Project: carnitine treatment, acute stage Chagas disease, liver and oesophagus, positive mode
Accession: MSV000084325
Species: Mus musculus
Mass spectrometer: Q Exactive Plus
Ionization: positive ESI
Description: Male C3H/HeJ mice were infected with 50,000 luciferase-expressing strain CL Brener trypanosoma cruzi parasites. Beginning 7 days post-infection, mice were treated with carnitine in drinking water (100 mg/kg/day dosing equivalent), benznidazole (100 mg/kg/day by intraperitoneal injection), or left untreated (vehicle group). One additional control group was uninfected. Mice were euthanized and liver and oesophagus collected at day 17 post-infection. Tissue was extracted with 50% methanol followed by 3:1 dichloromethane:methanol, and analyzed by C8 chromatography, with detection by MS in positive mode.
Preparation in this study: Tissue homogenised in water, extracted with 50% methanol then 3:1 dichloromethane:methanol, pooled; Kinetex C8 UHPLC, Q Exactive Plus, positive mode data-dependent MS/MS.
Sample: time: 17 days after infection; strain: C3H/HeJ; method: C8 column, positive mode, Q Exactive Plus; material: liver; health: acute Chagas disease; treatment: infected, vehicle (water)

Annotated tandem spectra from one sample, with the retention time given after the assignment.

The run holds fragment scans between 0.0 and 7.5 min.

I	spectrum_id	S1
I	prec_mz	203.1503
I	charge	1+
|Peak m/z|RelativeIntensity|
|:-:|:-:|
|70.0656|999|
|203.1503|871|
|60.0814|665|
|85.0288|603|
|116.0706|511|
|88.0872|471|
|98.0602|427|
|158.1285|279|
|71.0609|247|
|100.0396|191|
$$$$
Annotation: Ion C8H19N4O2+, likely [M+H]+ of C8H18N4O2; structure open. Likely class: Carboxylic acids and derivatives. Estimated probability 0.92. RT 0.3 min.
Fragment ions: 60.0814: C3H10N+; 70.0656: C4H8N+; 71.0609: C3H7N2+; 85.0288: C4H5O2+; 88.0872: C3H10N3+; 98.0602: C5H8NO+; 100.0396: C4H6NO2+; 116.0706: C5H10NO2+ (C3H9N3 lost); 158.1285: C7H16N3O+ (CH3NO lost); 203.1503: precursor
Chance of each structure for C8H18N4O2 [M+H]+: Symmetric dimethylarginine, CN=C(NC)NCCCC(N)C(=O)O: 0.41; other: 0.59

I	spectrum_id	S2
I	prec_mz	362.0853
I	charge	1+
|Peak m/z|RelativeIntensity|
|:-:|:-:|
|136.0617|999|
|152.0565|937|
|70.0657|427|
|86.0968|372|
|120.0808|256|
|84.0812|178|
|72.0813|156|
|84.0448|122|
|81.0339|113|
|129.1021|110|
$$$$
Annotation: Ion C11H17N5O7P+, likely [M+H]+ of C11H16N5O7P; structure open. Estimated probability 0.90. RT 0.6 min.
Fragment ions: 70.0657: C4H8N+; 72.0813: C4H10N+; 81.0339: C5H5O+; 84.0448: C4H6NO+; 84.0812: C5H10N+; 86.0968: C5H12N+; 120.0808: C8H10N+; 129.1021: C6H13N2O+
Chance of each structure for C11H16N5O7P [M+H]+: COP(=O)(O)OCC1OC(n2cnc3c(N)ncnc32)C(O)C1O: 0.47; COP(=O)(O)OC1C(CO)OC(n2cnc3c(N)ncnc32)C1O: 0.03; other: 0.50

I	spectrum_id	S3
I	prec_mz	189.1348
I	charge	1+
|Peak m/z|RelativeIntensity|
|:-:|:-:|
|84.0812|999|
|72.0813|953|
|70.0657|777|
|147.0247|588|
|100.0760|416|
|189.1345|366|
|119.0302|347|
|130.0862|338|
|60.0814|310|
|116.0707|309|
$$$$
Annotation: The ion is C7H17N4O2+. Likely class: Carboxylic acids and derivatives. Estimated probability 0.99. RT 0.3 min.
Fragment ions: 60.0814: C3H10N+; 70.0657: C4H8N+; 72.0813: C4H10N+; 84.0812: C5H10N+; 100.0760: C5H10NO+ (C2H7N3O lost); 116.0707: C5H10NO2+ (C2H7N3 lost); 130.0862: C6H12NO2+ (CH5N3 lost); 189.1345: precursor

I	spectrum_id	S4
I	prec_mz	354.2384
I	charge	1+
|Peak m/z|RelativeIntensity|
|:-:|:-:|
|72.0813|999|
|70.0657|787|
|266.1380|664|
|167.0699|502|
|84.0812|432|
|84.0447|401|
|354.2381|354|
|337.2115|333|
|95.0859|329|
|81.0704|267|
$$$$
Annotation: Best ion formula, uncertain: C18H32N3O4+. Estimated probability 0.68. RT 1.0 min.
Fragment ions: 70.0657: C4H8N+; 72.0813: C4H10N+; 81.0704: C6H9+; 84.0447: C4H6NO+; 84.0812: C5H10N+; 95.0859: C7H11+; 167.0699: C9H11O3+; 266.1380: C14H20NO4+ (C4H12N2 lost); 337.2115: C18H29N2O4+ (NH3 lost); 354.2381: precursor
Chance of each structure for C18H31N3O4 [M+H]+: COc1cc(CCC(=O)NCCCNCCCCN)cc(OC)c1O (in silico): 0.16; other: 0.84

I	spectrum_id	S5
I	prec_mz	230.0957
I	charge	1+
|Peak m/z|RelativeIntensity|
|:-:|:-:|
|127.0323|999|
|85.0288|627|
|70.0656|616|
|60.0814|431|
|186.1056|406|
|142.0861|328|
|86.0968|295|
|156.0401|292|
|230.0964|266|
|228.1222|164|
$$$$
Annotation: The ion is C9H16N3O2S+. Estimated probability 0.97. RT 0.5 min.
Fragment ions: 60.0814: C3H10N+; 70.0656: C4H8N+; 85.0288: C4H5O2+; 86.0968: C5H12N+; 127.0323: C5H7N2S+; 142.0861: C7H12NO2+ (C2H4N2S lost); 186.1056: C8H16N3S+ (CO2 lost); 230.0964: precursor

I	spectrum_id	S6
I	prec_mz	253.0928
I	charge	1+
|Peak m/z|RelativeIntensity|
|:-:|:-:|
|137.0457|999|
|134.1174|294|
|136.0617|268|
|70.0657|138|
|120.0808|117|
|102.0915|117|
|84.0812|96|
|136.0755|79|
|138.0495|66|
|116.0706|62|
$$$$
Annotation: Ion C10H13N4O4+, likely [M+H]+ of C10H12N4O4; structure open. Estimated probability 0.98. RT 0.5 min.
Fragment ions: 70.0657: C4H8N+; 84.0812: C5H10N+; 116.0706: C5H10NO2+; 120.0808: C8H10N+; 136.0617: C4H10NO4+; 136.0755: C8H10NO+; 137.0457: C5H5N4O+
Chance of each structure for C10H12N4O4 [M+H]+: Deoxyinosine, O=c1[nH]cnc2c1ncn2C1CC(O)C(CO)O1: 0.22; other: 0.78

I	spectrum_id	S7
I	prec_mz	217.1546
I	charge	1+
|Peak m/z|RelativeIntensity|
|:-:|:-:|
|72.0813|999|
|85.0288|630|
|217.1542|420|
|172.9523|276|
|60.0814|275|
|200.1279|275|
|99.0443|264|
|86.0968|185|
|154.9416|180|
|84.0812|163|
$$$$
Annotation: Best ion formula, uncertain: C10H21N2O3+. Estimated probability 0.89. RT 0.6 min.
Fragment ions: 60.0814: C3H10N+; 72.0813: C4H10N+; 84.0812: C5H10N+; 85.0288: C4H5O2+; 86.0968: C5H12N+; 99.0443: C5H7O2+; 200.1279: C10H18NO3+ (NH3 lost); 217.1542: precursor

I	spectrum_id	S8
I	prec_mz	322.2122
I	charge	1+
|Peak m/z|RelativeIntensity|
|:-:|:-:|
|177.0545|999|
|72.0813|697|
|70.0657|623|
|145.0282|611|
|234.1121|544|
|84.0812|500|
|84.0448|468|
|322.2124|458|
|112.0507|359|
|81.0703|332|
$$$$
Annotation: Ion C17H28N3O3+, likely [M+H]+ of C17H27N3O3; structure open. Estimated probability 0.86. RT 0.7 min.
Fragment ions: 70.0657: C4H8N+; 72.0813: C4H10N+; 81.0703: C6H9+; 84.0448: C4H6NO+; 84.0812: C5H10N+; 112.0507: C4H6N3O+; 145.0282: C9H5O2+; 177.0545: C10H9O3+; 234.1121: C13H16NO3+ (C4H12N2 lost); 322.2124: precursor
Chance of each structure for C17H27N3O3 [M+H]+: COc1cc(C=CC(=O)NCCCCNCCCN)ccc1O: 0.26; COc1cc(C=CC(=O)NCCCNCCCCN)ccc1O (in silico): 0.11; other: 0.63
